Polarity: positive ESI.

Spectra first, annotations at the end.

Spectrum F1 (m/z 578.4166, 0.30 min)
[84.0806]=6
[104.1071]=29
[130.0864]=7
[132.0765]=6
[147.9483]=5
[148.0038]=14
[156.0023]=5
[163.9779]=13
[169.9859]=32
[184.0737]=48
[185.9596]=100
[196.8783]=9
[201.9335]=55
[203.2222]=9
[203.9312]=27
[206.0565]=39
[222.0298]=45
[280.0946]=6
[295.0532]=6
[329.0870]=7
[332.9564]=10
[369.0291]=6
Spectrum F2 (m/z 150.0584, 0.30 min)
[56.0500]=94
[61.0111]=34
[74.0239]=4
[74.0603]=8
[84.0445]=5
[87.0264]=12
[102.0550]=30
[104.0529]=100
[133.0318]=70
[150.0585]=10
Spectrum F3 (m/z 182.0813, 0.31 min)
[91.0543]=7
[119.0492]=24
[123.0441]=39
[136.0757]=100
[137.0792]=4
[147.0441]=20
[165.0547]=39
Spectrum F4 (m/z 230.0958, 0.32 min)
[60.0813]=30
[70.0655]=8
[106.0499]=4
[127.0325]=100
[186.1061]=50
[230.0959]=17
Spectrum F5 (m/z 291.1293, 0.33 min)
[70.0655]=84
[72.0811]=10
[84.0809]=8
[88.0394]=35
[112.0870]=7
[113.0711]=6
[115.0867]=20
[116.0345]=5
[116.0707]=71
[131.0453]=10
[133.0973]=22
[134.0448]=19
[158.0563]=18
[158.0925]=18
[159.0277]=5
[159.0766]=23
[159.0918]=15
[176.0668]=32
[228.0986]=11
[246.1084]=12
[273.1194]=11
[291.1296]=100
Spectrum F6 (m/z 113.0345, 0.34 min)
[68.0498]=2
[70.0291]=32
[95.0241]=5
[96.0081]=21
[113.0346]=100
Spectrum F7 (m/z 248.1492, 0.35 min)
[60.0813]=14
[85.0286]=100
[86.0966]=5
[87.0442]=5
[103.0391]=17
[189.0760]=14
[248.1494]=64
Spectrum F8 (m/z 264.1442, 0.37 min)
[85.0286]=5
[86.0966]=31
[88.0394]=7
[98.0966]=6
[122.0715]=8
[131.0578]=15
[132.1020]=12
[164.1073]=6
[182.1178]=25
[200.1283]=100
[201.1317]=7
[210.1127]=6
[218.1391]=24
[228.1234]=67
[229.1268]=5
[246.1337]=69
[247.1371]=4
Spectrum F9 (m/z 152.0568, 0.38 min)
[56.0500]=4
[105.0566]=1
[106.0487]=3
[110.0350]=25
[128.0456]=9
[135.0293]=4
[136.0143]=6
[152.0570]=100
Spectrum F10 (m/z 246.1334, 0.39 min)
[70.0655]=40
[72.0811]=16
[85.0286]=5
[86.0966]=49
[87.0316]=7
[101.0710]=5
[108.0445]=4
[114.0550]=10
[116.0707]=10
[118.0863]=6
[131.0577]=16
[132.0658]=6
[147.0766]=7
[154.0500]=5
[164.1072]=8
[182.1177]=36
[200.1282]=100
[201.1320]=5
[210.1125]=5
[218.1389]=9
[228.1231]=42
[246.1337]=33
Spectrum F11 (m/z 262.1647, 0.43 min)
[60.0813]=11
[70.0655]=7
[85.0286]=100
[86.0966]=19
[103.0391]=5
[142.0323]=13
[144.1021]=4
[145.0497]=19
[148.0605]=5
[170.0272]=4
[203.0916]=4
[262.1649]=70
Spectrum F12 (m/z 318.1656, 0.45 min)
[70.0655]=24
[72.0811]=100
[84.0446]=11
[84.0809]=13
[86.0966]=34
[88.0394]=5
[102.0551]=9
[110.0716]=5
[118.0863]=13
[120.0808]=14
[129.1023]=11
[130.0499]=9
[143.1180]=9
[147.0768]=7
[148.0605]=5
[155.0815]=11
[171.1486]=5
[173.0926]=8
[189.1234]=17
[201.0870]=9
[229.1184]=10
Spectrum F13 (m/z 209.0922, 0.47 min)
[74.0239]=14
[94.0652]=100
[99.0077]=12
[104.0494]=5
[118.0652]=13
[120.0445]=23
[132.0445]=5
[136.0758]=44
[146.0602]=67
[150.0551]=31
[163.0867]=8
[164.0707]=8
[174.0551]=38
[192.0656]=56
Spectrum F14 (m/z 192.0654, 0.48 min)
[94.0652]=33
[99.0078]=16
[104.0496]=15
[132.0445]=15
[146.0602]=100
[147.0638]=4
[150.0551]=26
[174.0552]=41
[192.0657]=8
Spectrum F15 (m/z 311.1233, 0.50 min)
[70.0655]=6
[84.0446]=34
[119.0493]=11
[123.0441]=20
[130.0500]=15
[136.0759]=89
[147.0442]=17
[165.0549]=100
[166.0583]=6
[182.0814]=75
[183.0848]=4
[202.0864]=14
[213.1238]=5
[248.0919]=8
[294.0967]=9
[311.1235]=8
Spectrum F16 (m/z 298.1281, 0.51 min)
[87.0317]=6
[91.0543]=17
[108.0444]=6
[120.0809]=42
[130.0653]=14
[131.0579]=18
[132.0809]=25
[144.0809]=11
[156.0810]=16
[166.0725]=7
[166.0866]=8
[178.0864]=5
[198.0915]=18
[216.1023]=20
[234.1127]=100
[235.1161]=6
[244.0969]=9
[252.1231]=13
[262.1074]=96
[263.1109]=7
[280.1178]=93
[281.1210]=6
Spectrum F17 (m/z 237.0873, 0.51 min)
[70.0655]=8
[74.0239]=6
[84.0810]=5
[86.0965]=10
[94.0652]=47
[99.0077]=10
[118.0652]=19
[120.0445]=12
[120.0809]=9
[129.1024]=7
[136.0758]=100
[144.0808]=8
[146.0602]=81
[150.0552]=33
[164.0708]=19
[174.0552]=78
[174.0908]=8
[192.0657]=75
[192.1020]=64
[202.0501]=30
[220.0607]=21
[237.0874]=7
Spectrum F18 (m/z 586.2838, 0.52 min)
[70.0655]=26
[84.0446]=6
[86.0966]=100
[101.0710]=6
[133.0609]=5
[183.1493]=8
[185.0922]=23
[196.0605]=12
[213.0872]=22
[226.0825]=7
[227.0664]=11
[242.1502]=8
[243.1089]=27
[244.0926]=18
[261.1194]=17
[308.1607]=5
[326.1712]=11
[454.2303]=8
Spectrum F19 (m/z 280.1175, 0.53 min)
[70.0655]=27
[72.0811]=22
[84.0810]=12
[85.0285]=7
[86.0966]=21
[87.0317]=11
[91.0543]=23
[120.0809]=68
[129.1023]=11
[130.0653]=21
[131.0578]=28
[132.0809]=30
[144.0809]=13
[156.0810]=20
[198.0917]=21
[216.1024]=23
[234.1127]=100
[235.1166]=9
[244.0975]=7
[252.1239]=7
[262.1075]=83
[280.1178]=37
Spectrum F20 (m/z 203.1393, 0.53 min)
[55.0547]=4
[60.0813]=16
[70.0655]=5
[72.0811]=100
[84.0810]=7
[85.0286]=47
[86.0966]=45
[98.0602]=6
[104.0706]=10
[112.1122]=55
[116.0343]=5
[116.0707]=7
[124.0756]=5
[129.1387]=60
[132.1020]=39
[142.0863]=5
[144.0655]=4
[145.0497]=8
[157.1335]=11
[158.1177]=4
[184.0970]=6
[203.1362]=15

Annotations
F1 (578.4166): Level 3: LPC 22:1 | C30H60NO7P | [M+H]+.
Peak formulas, by exact mass: 84.0806 C5H10N+ | 104.1071 C5H14NO+ | 130.0864 C6H12NO2+ | 169.9859 C2H5NO6P+ | 184.0737 C5H15NO4P+ | 280.0946 C10H19NO6P+
F2 (150.0584): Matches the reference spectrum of Methionine. Formula C5H11NO2S, ion [M+H]+, structure CSCCC(N)C(=O)O. Class: Carboxylic acids and derivatives.
Peak formulas, by exact mass: 56.0500 C3H6N+ loss of C2H6O2S | 61.0111 C2H5S+ loss of C3H7NO2 | 74.0239 C2H4NO2+ loss of C3H8S | 74.0603 C3H8NO+ loss of C2H4OS | 84.0445 C4H6NO+ loss of CH6OS | 87.0264 C4H7S+ loss of CH5NO2 | 102.0550 C4H8NO2+ loss of CH4S | 104.0529 C4H10NS+ loss of CH2O2 | 133.0318 C5H9O2S+ loss of NH3 | 150.0585 precursor
F3 (182.0813): Putatively Tyrosine (C9H11NO3, [M+H]+): OC(=O)C(N)Cc1ccc(O)cc1.
Peak formulas, by exact mass: 91.0543 C7H7+ loss of C2H5NO3 | 119.0492 C8H7O+ loss of CH5NO2 | 123.0441 C7H7O2+ loss of C2H5NO | 136.0757 C8H10NO+ loss of CH2O2 | 147.0441 C9H7O2+ loss of H2O + NH3 | 165.0547 C9H9O3+ loss of NH3
F4 (230.0958): Level 2: Ergothioneine | C9H15N3O2S | [M+H]+ | C[N+](C)(C)C(Cc1c[nH]c(=S)[nH]1)C(=O)[O-]. Class: Organic acids and derivatives > Carboxylic acids and derivatives.
Peak formulas, by exact mass: 60.0813 C3H10N+ protonated trimethylamine | 127.0325 C5H7N2S+ | 186.1061 C8H16N3S+ loss of CO2 | 230.0959 precursor
F5 (291.1293): [M+H]+ of C10H18N4O6. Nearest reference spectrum Argininosuccinic acid, C(CC(=O)O)(NC(=N)NCCCC(N)C(=O)O)C(=O)O; the fit is partial, so an isomer is as likely. Belongs to Carboxylic acids and derivatives.
Peak formulas, by exact mass: 70.0655 C4H8N+ | 72.0811 C4H10N+ | 88.0394 C3H6NO2+ | 112.0870 C5H10N3+ | 113.0711 C5H9N2O+ | 115.0867 C5H11N2O+ | 116.0707 C5H10NO2+ | 131.0453 C4H7N2O3+ | 133.0973 C5H13N2O2+ | 134.0448 C4H8NO4+ | 158.0563 C5H8N3O3+ | 159.0766 C6H11N2O3+ | 176.0668 C5H10N3O4+ | 228.0986 C9H14N3O4+ loss of CH5NO2 | 246.1084 C9H16N3O5+ loss of CH3NO | 273.1194 C10H17N4O5+ loss of H2O | 291.1296 precursor
F6 (113.0345): [M+H]+ of Uracil (C4H4N2O2); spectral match. O=c1cc[nH]c(=O)[nH]1.
Peak formulas, by exact mass: 70.0291 C3H4NO+ loss of HNCO | 95.0241 C4H3N2O+ loss of H2O | 96.0081 C4H2NO2+ loss of NH3 | 113.0346 precursor
F7 (248.1492): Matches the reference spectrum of CAR 4:0;O: C11H21NO5, ion [M+H]+. The places of the oxygens and of any double bond are not determined. Class: acylcarnitine.
Peak formulas, by exact mass: 60.0813 C3H10N+ | 85.0286 C4H5O2+ | 103.0391 C4H7O3+ | 189.0760 C8H13O5+ loss of C3H9N | 248.1494 precursor
F8 (264.1442): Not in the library, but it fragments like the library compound (CC(C)CC(NC(C=O)C(O)C(O)C(O)CO)C(=O)O) offset by -30.0106 = -CH2O. So [M+H]+ of C11H21NO6. The formula is firmer than the structure.
Peak formulas, by exact mass: 85.0286 C4H5O2+ | 86.0966 C5H12N+ | 88.0394 C3H6NO2+ | 98.0966 C6H12N+ | 132.1020 C6H14NO2+ | 164.1073 C10H14NO+ | 182.1178 C10H16NO2+ loss of CH6O4 | 200.1283 C10H18NO3+ loss of CH2O2 + H2O | 210.1127 C11H16NO3+ loss of 3 H2O | 218.1391 C10H20NO4+ loss of CH2O2 | 228.1234 C11H18NO4+ loss of 2 H2O | 246.1337 C11H20NO5+ loss of H2O
F9 (152.0568): Composition C5H6N5O+; not identified further. Class: Imidazopyrimidines.
Peak formulas, by exact mass: 56.0500 C3H6N+ loss of C2N4O | 110.0350 C4H4N3O+ loss of CH2N2 | 135.0293 C5H3N4O+ loss of NH3 | 152.0570 precursor
F10 (246.1334): Composition C11H20NO5+; not identified further. Class: Carboxylic acids and derivatives.
Peak formulas, by exact mass: 70.0655 C4H8N+ | 72.0811 C4H10N+ | 85.0286 C4H5O2+ | 86.0966 C5H12N+ | 108.0445 C6H6NO+ | 114.0550 C5H8NO2+ | 116.0707 C5H10NO2+ | 118.0863 C5H12NO2+ | 132.0658 C5H10NO3+ | 164.1072 C10H14NO+ loss of CH6O4 | 182.1177 C10H16NO2+ loss of CH2O2 + H2O | 200.1282 C10H18NO3+ loss of CH2O2 | 210.1125 C11H16NO3+ loss of 2 H2O | 218.1389 C10H20NO4+ loss of CO | 228.1231 C11H18NO4+ loss of H2O | 246.1337 precursor
F11 (262.1647): Fragments are those of a acylcarnitine. Mass fits CAR 5:0;O, C12H23NO5, as [M+H]+.
Peak formulas, by exact mass: 60.0813 C3H10N+ | 70.0655 C4H8N+ | 85.0286 C4H5O2+ | 86.0966 C5H12N+ | 103.0391 C4H7O3+ | 144.1021 C7H14NO2+ | 145.0497 C6H9O4+ | 148.0605 C5H10NO4+ | 203.0916 C9H15O5+ loss of C3H9N | 262.1649 precursor
F12 (318.1656): Likely formula C13H23N3O6 ([M+H]+, ion C13H24N3O6+). Confidence 0.95.
Peak formulas, by exact mass: 70.0655 C4H8N+ | 72.0811 C4H10N+ | 84.0446 C4H6NO+ | 84.0809 C5H10N+ | 86.0966 C5H12N+ | 88.0394 C3H6NO2+ | 102.0551 C4H8NO2+ | 110.0716 C5H8N3+ | 118.0863 C5H12NO2+ | 120.0808 C8H10N+ | 129.1023 C6H13N2O+ | 130.0499 C5H8NO3+ | 143.1180 C7H15N2O+ | 147.0768 C5H11N2O3+ | 148.0605 C5H10NO4+ | 155.0815 C7H11N2O2+ | 171.1486 C9H19N2O+ | 173.0926 C7H13N2O3+ | 189.1234 C8H17N2O3+ | 201.0870 C8H13N2O4+ | 229.1184 C10H17N2O4+ loss of C3H7NO2
F13 (209.0922): [M+H]+ of Kynurenine (C10H12N2O3); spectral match. Nc1ccccc1C(=O)CC(N)C(=O)O. Belongs to Organic oxygen compounds / Organooxygen compounds.
Peak formulas, by exact mass: 74.0239 C2H4NO2+ | 94.0652 C6H8N+ | 99.0077 C4H3O3+ | 104.0494 C7H6N+ | 118.0652 C8H8N+ loss of C2H5NO3 | 120.0445 C7H6NO+ loss of C3H7NO2 | 132.0445 C8H6NO+ loss of C2H7NO2 | 136.0758 C8H10NO+ loss of C2H3NO2 | 146.0602 C9H8NO+ loss of CH5NO2 | 150.0551 C8H8NO2+ loss of C2H5NO | 163.0867 C9H11N2O+ loss of CH2O2 | 164.0707 C9H10NO2+ loss of CH3NO | 174.0551 C10H8NO2+ loss of H2O + NH3 | 192.0656 C10H10NO3+ loss of NH3
F14 (192.0654): Composition C10H10NO3+; not identified further. May be an in-source fragment.
Peak formulas, by exact mass: 94.0652 C6H8N+ loss of C4H2O3 | 99.0078 C4H3O3+ loss of C6H7N | 104.0496 C7H6N+ loss of C3H4O3 | 132.0445 C8H6NO+ loss of C2H4O2 | 146.0602 C9H8NO+ loss of CH2O2 | 150.0551 C8H8NO2+ loss of C2H2O | 174.0552 C10H8NO2+ loss of H2O | 192.0657 precursor
F15 (311.1233): Putatively Glutamyltyrosine (C14H18N2O6, [M+H]+): OC(=O)C(N)CCC(O)=NC(Cc1ccc(O)cc1)C(=O)O. Class: Organic acids and derivatives > Carboxylic acids and derivatives.
Peak formulas, by exact mass: 84.0446 C4H6NO+ | 119.0493 C8H7O+ | 123.0441 C7H7O2+ | 130.0500 C5H8NO3+ | 136.0759 C8H10NO+ tyrosine immonium | 147.0442 C9H7O2+ | 165.0549 C9H9O3+ | 182.0814 C9H12NO3+ | 202.0864 C12H12NO2+ | 248.0919 C13H14NO4+ loss of CH5NO2 | 294.0967 C14H16NO6+ loss of NH3 | 311.1235 precursor
F16 (298.1281): Level 3: related to the [M+H]+ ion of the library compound, O=CC(NC(Cc1ccccc1)C(=O)O)C(O)C(O)C(O)CO, with -CH2O (-30.0106 Da). Ion C14H20NO6+, neutral C14H19NO6. The link is tentative.
Peak formulas, by exact mass: 91.0543 C7H7+ | 120.0809 C8H10N+ | 130.0653 C9H8N+ | 132.0809 C9H10N+ | 144.0809 C10H10N+ | 156.0810 C11H10N+ | 166.0866 C9H12NO2+ | 178.0864 C10H12NO2+ | 198.0915 C13H12NO+ | 216.1023 C13H14NO2+ loss of CH6O4 | 234.1127 C13H16NO3+ loss of CH2O2 + H2O | 244.0969 C14H14NO3+ loss of 3 H2O | 252.1231 C13H18NO4+ loss of CH2O2 | 262.1074 C14H16NO4+ loss of 2 H2O | 280.1178 C14H18NO5+ loss of H2O
F17 (237.0873): Neutral formula C11H12N2O4 ([M+H]+); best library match Formylkynurenine, SMILES NC(CC(=O)c1ccccc1NC=O)C(=O)O. A positional isomer or stereoisomer could give the same spectrum. Compound class: Organic oxygen compounds > Organooxygen compounds.
Peak formulas, by exact mass: 70.0655 C4H8N+ | 74.0239 C2H4NO2+ | 84.0810 C5H10N+ | 94.0652 C6H8N+ | 99.0077 C4H3O3+ | 118.0652 C8H8N+ | 120.0445 C7H6NO+ | 136.0758 C8H10NO+ | 146.0602 C9H8NO+ loss of C2H5NO3 | 150.0552 C8H8NO2+ loss of C3H5NO2 | 164.0708 C9H10NO2+ loss of C2H3NO2 | 174.0552 C10H8NO2+ loss of CH5NO2 | 192.0657 C10H10NO3+ loss of CH3NO | 202.0501 C11H8NO3+ loss of H2O + NH3 | 220.0607 C11H10NO4+ loss of NH3 | 237.0874 precursor
F18 (586.2838): Likely formula C24H39N7O10 ([M+H]+, ion C24H40N7O10+). Class: Polypeptides.
Peak formulas, by exact mass: 70.0655 C4H8N+ | 84.0446 C4H6NO+ | 86.0966 C5H12N+ | 101.0710 C4H9N2O+ | 133.0609 C4H9N2O3+ | 183.1493 C10H19N2O+ | 185.0922 C8H13N2O3+ | 196.0605 C9H10NO4+ | 213.0872 C9H13N2O4+ | 226.0825 C9H12N3O4+ | 227.0664 C9H11N2O5+ | 242.1502 C11H20N3O3+ | 244.0926 C9H14N3O5+ | 261.1194 C9H17N4O5+ | 308.1607 C15H22N3O4+ | 326.1712 C15H24N3O5+ | 454.2303 C20H32N5O7+
Ranked candidates for C24H39N7O10 [M+H]+: CCC(C)C(NC(=O)C1CCCN1C(=O)C(N)CC(=O)O)C(=O)NC(CCC(N)=O)C(=O)NC(CC(N)=O)C(=O)O (in silico): 17% | something else: 83%
F19 (280.1175): Composition C14H18NO5+; not identified further. Class: Carboxylic acids and derivatives.
Peak formulas, by exact mass: 70.0655 C4H8N+ | 72.0811 C4H10N+ | 84.0810 C5H10N+ | 85.0285 C4H5O2+ | 86.0966 C5H12N+ | 91.0543 C7H7+ | 120.0809 C8H10N+ | 130.0653 C9H8N+ | 132.0809 C9H10N+ | 144.0809 C10H10N+ | 156.0810 C11H10N+ | 198.0917 C13H12NO+ loss of CH6O4 | 216.1024 C13H14NO2+ loss of CH2O2 + H2O | 234.1127 C13H16NO3+ loss of CH2O2 | 244.0975 C14H14NO3+ loss of 2 H2O | 252.1239 C13H18NO4+ loss of CO | 262.1075 C14H16NO4+ loss of H2O | 280.1178 precursor
F20 (203.1393): Composition C9H19N2O3+; not identified further. Confidence 1.00.
Peak formulas, by exact mass: 55.0547 C4H7+ | 60.0813 C3H10N+ | 70.0655 C4H8N+ | 72.0811 C4H10N+ | 84.0810 C5H10N+ | 85.0286 C4H5O2+ | 86.0966 C5H12N+ | 98.0602 C5H8NO+ | 104.0706 C4H10NO2+ loss of C5H9NO | 112.1122 C7H14N+ loss of C2H5NO3 | 116.0343 C4H6NO3+ loss of C5H13N | 116.0707 C5H10NO2+ loss of C4H9NO | 124.0756 C7H10NO+ loss of C2H9NO2 | 129.1387 C7H17N2+ loss of C2H2O3 | 132.1020 C6H14NO2+ loss of C3H5NO | 142.0863 C7H12NO2+ loss of C2H7NO | 144.0655 C6H10NO3+ loss of C3H9N | 157.1335 C8H17N2O+ loss of CH2O2 | 158.1177 C8H16NO2+ loss of CH3NO
Ranked candidates for C9H18N2O3 [M+H]+: Ala-Leu, CC(C)CC(NC(=O)C(C)N)C(=O)O: 21% | Ala-Ile, CCC(C)C(NC(=O)C(C)N)C(=O)O: 4% | something else: 75%
